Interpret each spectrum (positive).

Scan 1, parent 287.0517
247.0591[3]|243.0663[3]|187.0368[4]|179.0383[8]|163.0402[73] [C9H7O3+]|153.0185[100] [C7H5O4+]|149.0229[4]|145.0284[10] [C9H5O2+]|139.0434[5]|135.0463[11]|123.0413[3]|117.0355[4]|111.0087[4]
Assignment: Ion formula C15H11O6+; adduct and structure open. Confidence 0.99. tR 478 s.

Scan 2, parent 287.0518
287.0553[15] [C15H11O6+ precursor]|269.0435[4] [C15H9O5+]|241.0512[5]|231.0650[4]|203.0326[3] [C11H7O4+]|179.0644[5]|163.0404[64] [C9H7O3+]|154.0212[3]|153.0189[100] [C7H5O4+]|151.0385[3]|149.0264[6]|145.0283[11] [C9H5O2+]|135.0497[6]|117.0341[5] [C8H5O+]
Assignment: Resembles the [M+H]+ spectrum of Eriodictyol (O=C1CC(c2ccc(O)c(O)c2)Oc2cc(O)cc(O)c21, m/z 289.0707); the precursor differs by -H2. (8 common, 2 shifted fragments) Likely C15H10O6, observed as [M+H]+. Likely change: two fewer hydrogens (one more ring or double bond). The formula is firmer than the structure. tR 480 s.

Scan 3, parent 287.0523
287.0557[100] [C15H11O6+ precursor]|257.0376[2]|163.0383[8] [C9H7O3+]|153.0204[15] [C7H5O4+]|145.0297[2] [C9H5O2+]|135.0425[4] [C8H7O2+]|123.0412[2]|121.1046[2]|119.0828[2]|109.1093[2]|93.0713[2]|90.0382[2]
Assignment: Ion formula C15H11O6+; adduct and structure open. Confidence 0.99. tR 487 s.

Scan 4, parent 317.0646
317.0673[100] [C16H13O7+ precursor]|303.0567[12]|302.0430[58]|287.0530[6] [C15H11O6+]|274.0481[10]|85.0658[9]
Assignment: Ion formula C16H13O7+; adduct and structure open. Likely class: Flavonoids. Confidence 0.96. tR 497 s.

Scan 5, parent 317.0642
317.0626[49] [C16H13O7+ precursor]|303.0435[17]|302.0434[100]|301.0378[4] [C15H9O7+]|275.1607[4]|260.1024[4]|258.0682[4]|245.0818[6] [C14H13O4+]|229.0790[4]|183.0459[4]|167.0336[7] [C8H7O4+]|163.0383[5] [C9H7O3+]|145.0612[5]|123.0408[12]
Assignment: Ion formula C16H13O7+; adduct and structure open. Likely class: Flavonoids. Confidence 1.00. tR 515 s.

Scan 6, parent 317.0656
317.0647[55] [C16H13O7+ precursor]|303.0464[20]|302.0416[100]|301.0333[11] [C15H9O7+]|274.0451[4]|273.0723[3]|245.0866[6]|228.0424[3]|167.0347[3]|163.0548[3]|137.0250[3]|123.0434[5] [C7H7O2+]|95.0864[3]
Assignment: Ion formula C16H13O7+; adduct and structure open. Confidence 1.00. tR 515 s.

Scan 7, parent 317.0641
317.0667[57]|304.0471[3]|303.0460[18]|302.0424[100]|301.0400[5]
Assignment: Ion formula C16H13O7+; adduct and structure open. Likely class: Flavonoids. Confidence 1.00. tR 516 s.

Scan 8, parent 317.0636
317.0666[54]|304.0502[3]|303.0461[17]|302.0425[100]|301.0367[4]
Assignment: Ion formula C16H13O7+; adduct and structure open. Confidence 1.00. tR 517 s.

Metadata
Sample origin: Myoporum bateae
Acquired on: micrOTOF-Q II
Study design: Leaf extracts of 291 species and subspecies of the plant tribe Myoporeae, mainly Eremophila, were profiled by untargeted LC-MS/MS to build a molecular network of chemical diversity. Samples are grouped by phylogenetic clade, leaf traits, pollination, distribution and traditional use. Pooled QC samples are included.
Phylogenetic clade: ag
Material: leaf extract
Setting: southeastern temperate
Study: Plant tribe Myoporeae: 291 species and subspecies
Tags: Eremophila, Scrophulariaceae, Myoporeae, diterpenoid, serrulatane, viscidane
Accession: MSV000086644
